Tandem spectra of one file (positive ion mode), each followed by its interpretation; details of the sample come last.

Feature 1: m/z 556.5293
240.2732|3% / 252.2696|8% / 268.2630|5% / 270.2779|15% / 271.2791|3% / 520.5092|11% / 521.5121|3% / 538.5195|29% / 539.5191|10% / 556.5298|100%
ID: Ion C34H70NO4+, likely [M+H]+ of C34H69NO4; structure open. Estimated probability 0.96. Retention time: 13.0 min.
Peak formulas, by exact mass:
556.5298 = C34H70NO4+ (precursor)
538.5195 = C34H68NO3+ (loss of H2O)
520.5092 = C34H66NO2+ (loss of 2 H2O)
268.2630 = C17H34NO+

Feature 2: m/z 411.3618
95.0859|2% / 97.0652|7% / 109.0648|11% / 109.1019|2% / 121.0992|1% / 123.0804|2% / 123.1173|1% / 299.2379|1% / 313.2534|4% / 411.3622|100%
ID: Ion C29H47O+, likely [M+H]+ of C29H46O; structure open. Likely class: Steroids and steroid derivatives. Estimated probability 0.95. Retention time: 13.1 min.
Peak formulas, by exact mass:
411.3622 = C29H47O+ (precursor)
313.2534 = C22H33O+ (loss of C7H14)
299.2379 = C21H31O+ (loss of C8H16)
123.1173 = C9H15+
123.0804 = C8H11O+
109.1019 = C8H13+
109.0648 = C7H9O+
97.0652 = C6H9O+
95.0859 = C7H11+
Structure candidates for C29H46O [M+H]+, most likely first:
Stigmasta-4,22-dien-3-one, CCC(C=CC(C)C1CCC2C3CCC4=CC(=O)CCC4(C)C3CCC12C)C(C)C, p=21%
C=C(CCC(C)C1CCC2C3CCC4=CC(=O)CCC4(C)C3CCC12C)C(C)CC, p=3%
something else, p=76%

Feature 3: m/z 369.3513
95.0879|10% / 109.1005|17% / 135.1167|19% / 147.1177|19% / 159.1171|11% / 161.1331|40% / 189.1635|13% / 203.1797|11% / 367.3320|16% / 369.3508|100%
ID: Ion formula C27H45+; adduct and structure open. Estimated probability 0.99. Retention time: 13.3 min.
Peak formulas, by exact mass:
369.3508 = C27H45+ (precursor)
203.1797 = C15H23+ (loss of C12H22)
189.1635 = C14H21+ (loss of C13H24)
161.1331 = C12H17+
159.1171 = C12H15+
147.1177 = C11H15+
135.1167 = C10H15+
109.1005 = C8H13+

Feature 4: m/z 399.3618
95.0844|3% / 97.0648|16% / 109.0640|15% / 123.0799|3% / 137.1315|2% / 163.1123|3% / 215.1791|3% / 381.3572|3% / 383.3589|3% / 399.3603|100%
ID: Ion formula C28H47O+; adduct and structure open. Likely class: Steroids and steroid derivatives. Estimated probability 0.99. Retention time: 13.3 min.
Peak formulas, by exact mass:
399.3603 = C28H47O+ (precursor)
215.1791 = C16H23+ (loss of C12H24O)
163.1123 = C11H15O+
137.1315 = C10H17+
123.0799 = C8H11O+
109.0640 = C7H9O+
97.0648 = C6H9O+
Structure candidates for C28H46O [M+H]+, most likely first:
CCC(C)CCCC(C)C1CCC2C3CCC4=CC(=O)CCC4(C)C3CCC12C, p=21%
campest-4-en-3-one, CC(C)C(C)CCC(C)C1CCC2C3CCC4=CC(=O)CCC4(C)C3CCC12C, p=9%
Dihydrotachysterol, CC1CCC(O)CC1=CC=C1CCCC2(C)C1CCC2C(C)C=CC(C)C(C)C, p=4%
CC(C)CCCC(C)C1CCC2C3C(C)CC4=CC(=O)CCC4(C)C3CCC12C, p=4%
CC(C)CCCC(C)C1CCC2C3CCC4=CC(=O)CCCC4(C)C3CCC12C, p=4%
something else, p=58%

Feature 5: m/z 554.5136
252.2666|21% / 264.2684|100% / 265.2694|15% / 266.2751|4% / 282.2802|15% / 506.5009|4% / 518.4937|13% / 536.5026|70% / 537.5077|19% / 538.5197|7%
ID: Ion C34H68NO4+, likely [M+H]+ of C34H67NO4; structure open. Likely class: Organooxygen compounds. Estimated probability 0.97. Retention time: 13.4 min.
Peak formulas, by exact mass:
536.5026 = C34H66NO3+ (loss of H2O)
518.4937 = C34H64NO2+ (loss of 2 H2O)
264.2684 = C18H34N+

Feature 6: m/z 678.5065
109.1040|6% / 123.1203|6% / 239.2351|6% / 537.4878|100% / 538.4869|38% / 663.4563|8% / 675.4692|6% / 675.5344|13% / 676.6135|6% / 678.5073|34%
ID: Fragments are those of a phosphatidylethanolamine. Mass fits PE 31:0, C36H72NO8P, as [M+H]+. Only the total of carbons and double bonds is known. Retention time: 13.7 min.
Peak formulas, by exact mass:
678.5073 = C36H73NO8P+ (precursor)
537.4878 = C34H65O4+ (loss of C2H8NO4P)

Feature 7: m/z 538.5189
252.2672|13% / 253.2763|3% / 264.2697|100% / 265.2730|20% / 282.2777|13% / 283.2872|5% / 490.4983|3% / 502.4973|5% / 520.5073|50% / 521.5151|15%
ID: Cer 18:1;O2/16:0, C34H67NO3, [M+H]+; ceramide by its class-specific fragments. Double-bond positions are not determined. Retention time: 13.8 min.
Peak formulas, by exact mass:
520.5073 = C34H66NO2+ (loss of H2O)
502.4973 = C34H64NO+ (loss of 2 H2O)

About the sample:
Organism or sample type: Mus musculus
Mass spectrometer: maXis
Study design: Untargeted metabolomics of mouse tissues (feces, cecum, small and fetal intestine, placenta, brain) in a murine model of autism. Dams were given Streptococcus or saline, and PIC or saline control treatments, and offspring and maternal samples were profiled.
Preparation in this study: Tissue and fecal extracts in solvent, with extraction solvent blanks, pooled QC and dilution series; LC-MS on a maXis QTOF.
Dataset: CalTech murine model autism study
